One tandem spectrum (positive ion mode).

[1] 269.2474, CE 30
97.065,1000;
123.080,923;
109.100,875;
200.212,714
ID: Composition C17H33O2+; not identified further. Estimated probability 0.97. Eluted at 0.2 min.
Annotated peaks: 123.080 = C8H11O+ (C9H22O lost); 109.100 = C8H13+ (C9H20O2 lost); 97.065 = C6H9O+ (C11H24O lost)

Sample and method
Source: Caenorhabditis elegans
Acquired on: Thermo Orbitrap ID-X Tribrid
Material: whole worms (day 1 adults)
Time: day 1 adult
Genotype: osm-8(dr170) mutant
Method: positive mode lipidomics, C18
Medium: NGM plates with OP50, 51 mM NaCl
Sample metadata: sample source: C.Elegans tissue
Data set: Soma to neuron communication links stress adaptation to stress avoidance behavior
